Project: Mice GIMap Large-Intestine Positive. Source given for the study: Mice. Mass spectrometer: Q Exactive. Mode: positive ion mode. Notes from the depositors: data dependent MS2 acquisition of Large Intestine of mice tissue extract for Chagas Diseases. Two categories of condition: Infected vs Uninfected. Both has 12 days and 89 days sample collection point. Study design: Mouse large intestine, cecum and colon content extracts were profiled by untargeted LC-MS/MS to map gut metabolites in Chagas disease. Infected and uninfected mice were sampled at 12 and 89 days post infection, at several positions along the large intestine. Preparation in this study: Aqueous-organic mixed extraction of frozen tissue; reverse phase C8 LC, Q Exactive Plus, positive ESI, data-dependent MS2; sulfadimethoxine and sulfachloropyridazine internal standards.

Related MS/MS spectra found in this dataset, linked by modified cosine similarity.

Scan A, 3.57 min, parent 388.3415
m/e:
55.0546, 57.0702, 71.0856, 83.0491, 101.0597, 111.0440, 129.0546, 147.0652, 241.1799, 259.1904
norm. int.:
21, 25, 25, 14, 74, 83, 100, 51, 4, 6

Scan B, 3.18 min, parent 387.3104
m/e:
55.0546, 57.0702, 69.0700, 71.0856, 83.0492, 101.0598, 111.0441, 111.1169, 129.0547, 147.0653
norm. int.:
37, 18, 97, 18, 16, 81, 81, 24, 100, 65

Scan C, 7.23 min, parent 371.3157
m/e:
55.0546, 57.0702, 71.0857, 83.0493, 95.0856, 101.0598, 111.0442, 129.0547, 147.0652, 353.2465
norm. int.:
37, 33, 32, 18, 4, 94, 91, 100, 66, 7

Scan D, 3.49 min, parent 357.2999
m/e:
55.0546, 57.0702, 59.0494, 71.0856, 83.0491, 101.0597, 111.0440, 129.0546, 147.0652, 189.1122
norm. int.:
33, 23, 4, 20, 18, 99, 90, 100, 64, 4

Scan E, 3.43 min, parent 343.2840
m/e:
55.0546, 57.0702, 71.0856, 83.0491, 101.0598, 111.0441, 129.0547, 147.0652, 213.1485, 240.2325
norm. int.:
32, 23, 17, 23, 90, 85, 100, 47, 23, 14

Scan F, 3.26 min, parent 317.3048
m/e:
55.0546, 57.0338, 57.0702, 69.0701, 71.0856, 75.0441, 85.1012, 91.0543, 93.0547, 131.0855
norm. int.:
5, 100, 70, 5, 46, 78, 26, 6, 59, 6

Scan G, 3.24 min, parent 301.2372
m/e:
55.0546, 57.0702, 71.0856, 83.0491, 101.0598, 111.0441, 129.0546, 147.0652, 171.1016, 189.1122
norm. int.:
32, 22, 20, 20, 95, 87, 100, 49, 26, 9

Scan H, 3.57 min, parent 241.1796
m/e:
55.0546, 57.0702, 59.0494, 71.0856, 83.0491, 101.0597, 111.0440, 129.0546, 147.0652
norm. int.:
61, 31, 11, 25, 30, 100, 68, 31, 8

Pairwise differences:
A = D +CH5N (31.0416)
A = C +H3N (17.0258)
A = H +C8H21NO (147.1619)
D = G +C4H8 (56.0627)
D = E +CH2 (14.0160)
C = F +C3H2O (54.0109)
B = E +C2H4O (44.0264)

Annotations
A: [M+NH4]+ of C22H42O4: Di(2-ethylhexyl) adipate, CCCCC(CC)COC(=O)CCCCC(=O)OCC(CC)CCCC, or an isomer much like it. Likely class: Fatty Acyls.
D: Ion C21H41O4+, likely [M+H]+ of C21H40O4; structure open. Likely class: Fatty Acyls.
C: C22H42O4, seen as [M+H]+. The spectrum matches Di(2-ethylhexyl) adipate, CCCCC(CC)COC(=O)CCCCC(=O)OCC(CC)CCCC (MSI level 2). Regioisomers cannot be ruled out by MS2. Belongs to Lipids and lipid-like molecules / Fatty Acyls.
H: The ion is C14H25O3+.
G: Ion C17H33O4+, likely [M+H]+ of C17H32O4; structure open. Likely class: Fatty Acyls.
E: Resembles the [M+H]+ spectrum of Di(2-ethylhexyl) adipate (CCCCC(CC)COC(=O)CCCCC(=O)OCC(CC)CCCC, m/z 371.3156); the precursor differs by -C2H4. That gives C20H38O4 ([M+H]+).
F: Tentative: MG O-16:0 (C19H40O3, [M+H]+). Compound class: ether monoacylglycerol.
B: Ion C22H43O5+, likely [M+H]+ of C22H42O5; structure open. Likely class: Fatty Acyls.
